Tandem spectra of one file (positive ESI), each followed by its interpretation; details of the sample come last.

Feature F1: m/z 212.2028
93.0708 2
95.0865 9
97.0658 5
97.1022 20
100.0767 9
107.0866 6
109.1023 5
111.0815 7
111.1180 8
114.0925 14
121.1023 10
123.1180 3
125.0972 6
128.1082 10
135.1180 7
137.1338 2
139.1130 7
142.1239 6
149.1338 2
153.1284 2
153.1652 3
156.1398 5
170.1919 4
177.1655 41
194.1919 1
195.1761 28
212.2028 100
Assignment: Composition C13H26NO+; not identified further. (p = 0.99). RT 31.8 min.
Annotated peaks: 212.2028: C13H26NO+ precursor; 195.1761: C13H23O+ loss of NH3; 177.1655: C13H21+ loss of H2O + NH3; 170.1919: C11H24N+ loss of C2H2O; 156.1398: C9H18NO+ loss of C4H8; 153.1652: C11H21+ loss of C2H5NO; 149.1338: C11H17+ loss of C2H9NO; 142.1239: C8H16NO+ loss of C5H10; 139.1130: C9H15O+ loss of C4H11N; 137.1338: C10H17+ loss of C3H9NO; 135.1180: C10H15+ loss of C3H11NO; 128.1082: C7H14NO+ loss of C6H12; 125.0972: C8H13O+ loss of C5H13N; 123.1180: C9H15+ loss of C4H11NO; 114.0925: C6H12NO+ loss of C7H14; 111.1180: C8H15+; 111.0815: C7H11O+; 109.1023: C8H13+; 107.0866: C8H11+; 100.0767: C5H10NO+; 97.1022: C7H13+; 97.0658: C6H9O+; 95.0865: C7H11+; 93.0708: C7H9+

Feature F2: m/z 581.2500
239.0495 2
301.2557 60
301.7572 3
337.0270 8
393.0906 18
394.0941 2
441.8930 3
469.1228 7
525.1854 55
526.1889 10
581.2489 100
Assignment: Best formula C25H40O15 as [M+H]+; not identified further. RT 32.3 min.
Annotated peaks: 581.2489: C25H41O15+ precursor; 525.1854: C21H33O15+ loss of C4H8; 469.1228: C17H25O15+; 393.0906: C11H21O15+; 337.0270: C7H13O15+; 301.2557: C21H33O+

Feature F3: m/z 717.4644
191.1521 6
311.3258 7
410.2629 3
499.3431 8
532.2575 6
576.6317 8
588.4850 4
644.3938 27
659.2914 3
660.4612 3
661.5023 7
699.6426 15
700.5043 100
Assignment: No annotation. RT 33.7 min.

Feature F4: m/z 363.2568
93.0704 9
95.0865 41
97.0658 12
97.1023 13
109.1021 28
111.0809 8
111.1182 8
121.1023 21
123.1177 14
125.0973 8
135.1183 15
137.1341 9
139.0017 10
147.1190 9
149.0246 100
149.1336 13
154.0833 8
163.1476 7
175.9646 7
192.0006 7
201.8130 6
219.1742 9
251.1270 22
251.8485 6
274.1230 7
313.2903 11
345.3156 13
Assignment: Likely formula C22H34O4 ([M+H]+, ion C22H35O4+). (p = 0.92). RT 36.9 min.
Annotated peaks: 149.1336: C11H17+; 149.0246: C8H5O3+; 147.1190: C11H15+; 137.1341: C10H17+; 135.1183: C10H15+; 125.0973: C8H13O+; 123.1177: C9H15+; 121.1023: C9H13+; 111.1182: C8H15+; 111.0809: C7H11O+; 109.1021: C8H13+; 97.1023: C7H13+; 97.0658: C6H9O+; 95.0865: C7H11+; 93.0704: C7H9+

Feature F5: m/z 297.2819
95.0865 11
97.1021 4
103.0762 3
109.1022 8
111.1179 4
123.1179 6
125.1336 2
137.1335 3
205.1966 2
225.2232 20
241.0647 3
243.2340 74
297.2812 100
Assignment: Best ion formula, uncertain: C19H37O2+. (p = 0.81). RT 41.1 min.
Candidates for C19H36O2 [M+H]+, with the chance of each: 15% cyclobutyl pentadecanoate, CCCCCCCCCCCCCCC(=O)OC1CCC1; 85% other
Annotated peaks: 297.2812: C19H37O2+ precursor; 243.2340: C15H31O2+ loss of C4H6; 225.2232: C15H29O+ loss of C4H8O; 123.1179: C9H15+; 111.1179: C8H15+; 109.1022: C8H13+; 97.1021: C7H13+; 95.0865: C7H11+

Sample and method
Organism or sample type: Mus musculus
Acquired on: LTQ Orbitrap Velos
Preparation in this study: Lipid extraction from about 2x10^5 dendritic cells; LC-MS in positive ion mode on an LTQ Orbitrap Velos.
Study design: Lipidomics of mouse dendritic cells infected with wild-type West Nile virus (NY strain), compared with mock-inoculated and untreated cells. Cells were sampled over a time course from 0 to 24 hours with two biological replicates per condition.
Treatment: mock inoculum
Method: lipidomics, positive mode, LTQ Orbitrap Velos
Material: dendritic cells
Time: 12 h
Data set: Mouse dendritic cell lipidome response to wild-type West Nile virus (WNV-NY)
Tags: omics, proteomics, West Nile virus
